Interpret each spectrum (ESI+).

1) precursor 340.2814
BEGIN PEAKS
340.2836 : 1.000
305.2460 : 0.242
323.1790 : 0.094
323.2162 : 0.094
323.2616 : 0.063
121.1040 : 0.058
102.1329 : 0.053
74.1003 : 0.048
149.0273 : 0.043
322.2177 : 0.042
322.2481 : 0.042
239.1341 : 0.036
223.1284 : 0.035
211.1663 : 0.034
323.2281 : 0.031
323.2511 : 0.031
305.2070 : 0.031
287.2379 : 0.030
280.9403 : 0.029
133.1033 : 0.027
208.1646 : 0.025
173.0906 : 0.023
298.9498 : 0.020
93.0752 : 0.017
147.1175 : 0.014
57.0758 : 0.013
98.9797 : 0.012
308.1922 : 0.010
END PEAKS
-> Unknown. Eluted at 1.1 min.

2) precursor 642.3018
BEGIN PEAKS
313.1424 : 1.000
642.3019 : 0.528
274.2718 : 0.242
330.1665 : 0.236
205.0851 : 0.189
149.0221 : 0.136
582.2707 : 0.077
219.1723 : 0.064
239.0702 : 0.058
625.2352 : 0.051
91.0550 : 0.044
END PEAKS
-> Unassigned. Eluted at 1.1 min.

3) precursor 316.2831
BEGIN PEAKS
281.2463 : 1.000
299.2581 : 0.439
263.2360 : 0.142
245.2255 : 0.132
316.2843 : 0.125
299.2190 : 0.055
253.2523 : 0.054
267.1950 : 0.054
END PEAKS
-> Ion C18H38NO3+, likely [M+NH4]+ of C18H34O3; structure open. Eluted at 1.1 min.
Possible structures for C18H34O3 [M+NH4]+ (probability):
  10-Oxooctadecanoic acid, CCCCCCCCC(=O)CCCCCCCCC(=O)O, p=0.19
  FA 18:1+1O, CCCCCCCCC1OC1CCCCCCCC(=O)O, p=0.13
  9-Oxooctadecanoic acid, CCCCCCCCCC(=O)CCCCCCCC(=O)O, p=0.10
  8-oxo-octadecanoic acid, CCCCCCCCCCC(=O)CCCCCCC(=O)O, p=0.03
  12-Oxooctadecanoic acid, CCCCCCC(=O)CCCCCCCCCCC(=O)O, p=0.03
  something else, p=0.52
Fragment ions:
  m/z 316.2843 C18H38NO3+ precursor
  m/z 299.2581 C18H35O3+ loss of NH3
  m/z 281.2463 C18H33O2+ loss of H2O + NH3
  m/z 263.2360 C18H31O+ loss of 2 H2O + NH3
  m/z 253.2523 C17H33O+ loss of CH5NO2
  m/z 245.2255 C18H29+ loss of H9NO3

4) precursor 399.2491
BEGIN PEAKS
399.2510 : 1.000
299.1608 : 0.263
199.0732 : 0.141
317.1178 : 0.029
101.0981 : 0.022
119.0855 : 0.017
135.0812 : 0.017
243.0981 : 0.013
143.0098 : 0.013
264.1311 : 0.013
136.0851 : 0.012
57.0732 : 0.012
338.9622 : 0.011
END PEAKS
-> Formula C18H39O7P, ion [M+H]+. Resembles Tri(butoxyethyl)phosphate (CCCCOCCOP(=O)(OCCOCCCC)OCCOCCCC) but not peak for peak; possibly an isomer. Could also be CCCCOC(C)OP(=O)(OC(C)OCCCC)OC(C)OCCCC. Eluted at 1.1 min.
Fragment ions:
  m/z 399.2510 C18H40O7P+ precursor
  m/z 299.1608 C12H28O6P+
  m/z 243.0981 C8H20O6P+
  m/z 199.0732 C6H16O5P+
  m/z 143.0098 C2H8O5P+

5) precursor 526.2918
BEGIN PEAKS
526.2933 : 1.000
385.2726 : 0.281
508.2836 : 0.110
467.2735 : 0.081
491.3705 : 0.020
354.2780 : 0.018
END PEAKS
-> Level 3: LPE 22:6 | C27H44NO7P | [M+H]+. Eluted at 1.3 min.
Fragment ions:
  m/z 526.2933 C27H45NO7P+ precursor
  m/z 508.2836 C27H43NO6P+ loss of H2O
  m/z 385.2726 C25H37O3+

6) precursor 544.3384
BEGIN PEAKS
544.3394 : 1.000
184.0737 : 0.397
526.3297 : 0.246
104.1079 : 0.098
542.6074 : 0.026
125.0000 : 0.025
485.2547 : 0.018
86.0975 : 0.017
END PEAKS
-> Fragments are those of a lysophosphatidylcholine. Mass fits LPC 20:4, C28H50NO7P, as [M+H]+. Eluted at 1.3 min.
Fragment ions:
  m/z 544.3394 C28H51NO7P+ precursor
  m/z 526.3297 C28H49NO6P+ loss of H2O
  m/z 184.0737 C5H15NO4P+
  m/z 125.0000 C2H6O4P+
  m/z 104.1079 C5H14NO+

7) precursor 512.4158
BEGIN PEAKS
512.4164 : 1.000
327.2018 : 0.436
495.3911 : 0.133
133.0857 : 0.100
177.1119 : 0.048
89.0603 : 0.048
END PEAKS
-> Ion C26H58NO8+, likely [M+NH4]+ of C26H54O8; structure open. Likely class: Organooxygen compounds. Eluted at 1.6 min.
Possible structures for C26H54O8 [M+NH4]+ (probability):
  Dodecylheptaglycol, CCCCCCCCCCCCOCCOCCOCCOCCOCCOCCOCCO, p=0.18
  CCCCCCCCCCC(C)OCCOCCOCCOCCOCCOCCOCCO (in silico), p=0.07
  CCCCCCCC(CCCC)OCCOCCOCCOCCOCCOCCOCCO, p=0.06
  something else, p=0.69
Fragment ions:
  m/z 512.4164 C26H58NO8+ precursor
  m/z 495.3911 C26H55O8+ loss of NH3
  m/z 327.2018 C14H31O8+
  m/z 177.1119 C8H17O4+
  m/z 133.0857 C6H13O3+
  m/z 89.0603 C4H9O2+

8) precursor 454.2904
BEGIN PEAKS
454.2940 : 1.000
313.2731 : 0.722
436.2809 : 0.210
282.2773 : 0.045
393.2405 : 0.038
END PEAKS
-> Level 3: LPE 16:0 | C21H44NO7P | [M+H]+. The spectrum gives chain length, not branching or attachment site. Eluted at 1.6 min.
Fragment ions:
  m/z 454.2940 C21H45NO7P+ precursor
  m/z 436.2809 C21H43NO6P+ loss of H2O
  m/z 393.2405 C19H38O6P+ loss of C2H7NO
  m/z 313.2731 C19H37O3+
  m/z 282.2773 C18H36NO+

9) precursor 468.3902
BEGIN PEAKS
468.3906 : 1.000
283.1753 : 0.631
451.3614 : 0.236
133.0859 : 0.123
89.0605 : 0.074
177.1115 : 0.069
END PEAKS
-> Ion C24H54NO7+, likely [M+NH4]+ of C24H50O7; structure open. Likely class: Organooxygen compounds. Eluted at 1.7 min.
Possible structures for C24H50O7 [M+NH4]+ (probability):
  Hexaethylene glycol monododecyl ether, CCCCCCCCCCCCOCCOCCOCCOCCOCCOCCO, p=0.45
  CCCCCCCCCCC(C)OCCOCCOCCOCCOCCOCCO (in silico), p=0.04
  CCCCCCCC(CCCC)OCCOCCOCCOCCOCCOCCO, p=0.03
  something else, p=0.48
Fragment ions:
  m/z 468.3906 C24H54NO7+ precursor
  m/z 451.3614 C24H51O7+ loss of NH3
  m/z 283.1753 C12H27O7+

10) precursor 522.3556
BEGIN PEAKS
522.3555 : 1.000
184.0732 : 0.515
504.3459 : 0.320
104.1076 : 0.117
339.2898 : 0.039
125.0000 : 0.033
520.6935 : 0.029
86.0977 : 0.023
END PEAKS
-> LPC 18:1, C26H52NO7P, [M+H]+; lysophosphatidylcholine by its class-specific fragments. Eluted at 1.7 min.
Fragment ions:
  m/z 522.3555 C26H53NO7P+ precursor
  m/z 504.3459 C26H51NO6P+ loss of H2O
  m/z 339.2898 C21H39O3+
  m/z 184.0732 C5H15NO4P+
  m/z 125.0000 C2H6O4P+
  m/z 104.1076 C5H14NO+

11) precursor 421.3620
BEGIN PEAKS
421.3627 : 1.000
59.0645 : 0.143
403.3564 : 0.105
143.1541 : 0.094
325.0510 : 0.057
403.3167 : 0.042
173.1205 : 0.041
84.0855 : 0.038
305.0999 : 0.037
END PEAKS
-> Unknown. Eluted at 1.8 min.

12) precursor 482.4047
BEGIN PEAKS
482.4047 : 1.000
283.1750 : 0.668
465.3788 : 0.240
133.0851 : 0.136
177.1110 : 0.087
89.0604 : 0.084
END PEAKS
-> Ion C25H56NO7+, likely [M+NH4]+ of C25H52O7; structure open. Likely class: Organooxygen compounds. Eluted at 2.0 min.
Possible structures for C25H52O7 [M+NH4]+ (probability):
  CCCCCCCCCCCCCOCCOCCOCCOCCOCCOCCO, p=0.22
  CCCCCCCCCCCC(C)OCCOCCOCCOCCOCCOCCO (in silico), p=0.10
  something else, p=0.68
Fragment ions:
  m/z 482.4047 C25H56NO7+ precursor
  m/z 465.3788 C25H53O7+ loss of NH3
  m/z 283.1750 C12H27O7+

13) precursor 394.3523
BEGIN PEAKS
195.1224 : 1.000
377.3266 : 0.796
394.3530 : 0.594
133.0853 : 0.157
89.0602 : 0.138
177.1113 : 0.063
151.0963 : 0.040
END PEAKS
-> Ion C21H48NO5+, likely [M+NH4]+ of C21H44O5; structure open. Eluted at 2.1 min.
Possible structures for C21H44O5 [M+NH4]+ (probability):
  2-[2-[2-(2-tridecoxyethoxy)ethoxy]ethoxy]ethanol, CCCCCCCCCCCCCOCCOCCOCCOCCO, p=0.26
  2-[2-[2-[2-(11-methyldodecoxy)ethoxy]ethoxy]ethoxy]ethanol, CC(C)CCCCCCCCCCOCCOCCOCCOCCO, p=0.03
  something else, p=0.71
Fragment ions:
  m/z 394.3530 C21H48NO5+ precursor
  m/z 377.3266 C21H45O5+ loss of NH3
  m/z 195.1224 C8H19O5+
  m/z 151.0963 C6H15O4+

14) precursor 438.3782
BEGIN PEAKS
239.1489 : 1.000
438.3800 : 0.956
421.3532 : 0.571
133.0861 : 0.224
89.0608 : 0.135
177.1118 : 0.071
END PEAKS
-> Ion C23H52NO6+, likely [M+NH4]+ of C23H48O6; structure open. Likely class: Organooxygen compounds. Eluted at 2.2 min.
Possible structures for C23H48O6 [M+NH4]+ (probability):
  2-[2-[2-[2-(2-tridecoxyethoxy)ethoxy]ethoxy]ethoxy]ethanol, CCCCCCCCCCCCCOCCOCCOCCOCCOCCO, p=0.20
  CCCCCCCCCCCC(C)OCCOCCOCCOCCOCCO (in silico), p=0.08
  CC(C)CC(C)CCCC(C)CCOCCOCCOCCOCCOCCO, p=0.03
  something else, p=0.69
Fragment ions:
  m/z 438.3800 C23H52NO6+ precursor
  m/z 421.3532 C23H49O6+ loss of NH3
  m/z 239.1489 C10H23O6+

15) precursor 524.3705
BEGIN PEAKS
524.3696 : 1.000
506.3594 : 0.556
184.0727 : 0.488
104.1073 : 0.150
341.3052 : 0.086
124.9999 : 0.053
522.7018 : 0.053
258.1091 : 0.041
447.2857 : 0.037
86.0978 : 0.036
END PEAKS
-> lysophosphatidylcholine; LPC 18:0; C26H54NO7P; [M+H]+. Branching and the place of the chain on the backbone are not determined. Eluted at 2.3 min.
Fragment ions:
  m/z 524.3696 C26H55NO7P+ precursor
  m/z 506.3594 C26H53NO6P+ loss of H2O
  m/z 447.2857 C23H44O6P+ loss of C3H11NO
  m/z 341.3052 C21H41O3+
  m/z 258.1091 C8H21NO6P+
  m/z 184.0727 C5H15NO4P+
  m/z 124.9999 C2H6O4P+
  m/z 104.1073 C5H14NO+

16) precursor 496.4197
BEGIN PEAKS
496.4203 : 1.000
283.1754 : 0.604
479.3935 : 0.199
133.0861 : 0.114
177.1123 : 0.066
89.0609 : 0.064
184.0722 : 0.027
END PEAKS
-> Ion C26H58NO7+, likely [M+NH4]+ of C26H54O7; structure open. Eluted at 2.5 min.
Possible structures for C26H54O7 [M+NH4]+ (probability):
  3,6,9,12,15,18-Hexaoxadotriacontan-1-ol, CCCCCCCCCCCCCCOCCOCCOCCOCCOCCOCCO, p=0.30
  CCCCCCCCCCCCC(C)OCCOCCOCCOCCOCCOCCO (in silico), p=0.07
  something else, p=0.63
Fragment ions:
  m/z 496.4203 C26H58NO7+ precursor
  m/z 479.3935 C26H55O7+ loss of NH3
  m/z 283.1754 C12H27O7+

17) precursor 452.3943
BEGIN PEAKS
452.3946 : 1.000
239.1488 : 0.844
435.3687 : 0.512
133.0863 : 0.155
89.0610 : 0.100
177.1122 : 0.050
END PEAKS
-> Ion C24H54NO6+, likely [M+NH4]+ of C24H50O6; structure open. Eluted at 2.6 min.
Possible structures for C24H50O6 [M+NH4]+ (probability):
  CCCCCCCCCCCCCCOCCOCCOCCOCCOCCO, p=0.43
  CCCCCCCCCCCCC(C)OCCOCCOCCOCCOCCO (in silico), p=0.05
  something else, p=0.52
Fragment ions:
  m/z 452.3946 C24H54NO6+ precursor
  m/z 435.3687 C24H51O6+ loss of NH3
  m/z 239.1488 C10H23O6+

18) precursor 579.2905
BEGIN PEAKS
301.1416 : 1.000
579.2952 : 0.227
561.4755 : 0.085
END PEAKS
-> The ion is C32H44NaO8+. Eluted at 3.0 min.

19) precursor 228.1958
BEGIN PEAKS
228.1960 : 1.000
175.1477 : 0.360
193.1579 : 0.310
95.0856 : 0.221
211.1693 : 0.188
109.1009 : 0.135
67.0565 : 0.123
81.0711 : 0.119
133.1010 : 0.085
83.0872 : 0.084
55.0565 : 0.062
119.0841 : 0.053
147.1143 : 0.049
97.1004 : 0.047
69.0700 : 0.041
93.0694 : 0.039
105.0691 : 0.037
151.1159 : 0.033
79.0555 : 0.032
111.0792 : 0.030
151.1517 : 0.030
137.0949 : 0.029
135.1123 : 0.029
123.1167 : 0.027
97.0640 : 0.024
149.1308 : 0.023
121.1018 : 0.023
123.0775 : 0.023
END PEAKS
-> The ion is C13H26NO2+. Likely class: Fatty Acyls. Eluted at 3.3 min.
Fragment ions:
  m/z 228.1960 C13H26NO2+ precursor
  m/z 211.1693 C13H23O2+ loss of NH3
  m/z 193.1579 C13H21O+ loss of H2O + NH3
  m/z 175.1477 C13H19+ loss of 2 H2O + NH3
  m/z 133.1010 C10H13+ loss of C3H13NO2
  m/z 123.1167 C9H15+
  m/z 121.1018 C9H13+
  m/z 109.1009 C8H13+
  m/z 105.0691 C8H9+
  m/z 97.1004 C7H13+
  m/z 97.0640 C6H9O+
  m/z 95.0856 C7H11+
  m/z 93.0694 C7H9+
  m/z 69.0700 C5H9+

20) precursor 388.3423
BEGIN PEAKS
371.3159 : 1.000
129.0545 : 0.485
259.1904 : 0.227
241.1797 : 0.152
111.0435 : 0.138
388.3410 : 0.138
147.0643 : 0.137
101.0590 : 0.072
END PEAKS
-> The ion is C22H46NO4+. Eluted at 3.4 min.
Fragment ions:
  m/z 388.3410 C22H46NO4+ precursor
  m/z 371.3159 C22H43O4+ loss of NH3
  m/z 259.1904 C14H27O4+
  m/z 147.0643 C6H11O4+
  m/z 129.0545 C6H9O3+
  m/z 111.0435 C6H7O2+
  m/z 101.0590 C5H9O2+

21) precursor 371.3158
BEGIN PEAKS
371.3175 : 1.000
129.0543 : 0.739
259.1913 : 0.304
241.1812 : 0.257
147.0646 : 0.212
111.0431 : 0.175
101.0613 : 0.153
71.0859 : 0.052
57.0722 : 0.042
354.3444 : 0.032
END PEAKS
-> The ion is C22H43O4+. Eluted at 3.4 min.
Fragment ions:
  m/z 371.3175 C22H43O4+ precursor
  m/z 259.1913 C14H27O4+
  m/z 147.0646 C6H11O4+
  m/z 129.0543 C6H9O3+
  m/z 111.0431 C6H7O2+
  m/z 71.0859 C5H11+

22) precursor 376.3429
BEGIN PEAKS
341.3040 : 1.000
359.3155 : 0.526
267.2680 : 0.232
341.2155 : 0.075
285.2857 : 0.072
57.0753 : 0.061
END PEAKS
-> Ion C21H46NO4+, likely [M+NH4]+ of C21H42O4; structure open. Likely class: Glycerolipids. Eluted at 3.7 min.
Fragment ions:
  m/z 359.3155 C21H43O4+ loss of NH3
  m/z 341.3040 C21H41O3+ loss of H2O + NH3
  m/z 267.2680 C18H35O+

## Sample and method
Sample: run type: pooled QC; method: positive mode QTOF lipidomics
Data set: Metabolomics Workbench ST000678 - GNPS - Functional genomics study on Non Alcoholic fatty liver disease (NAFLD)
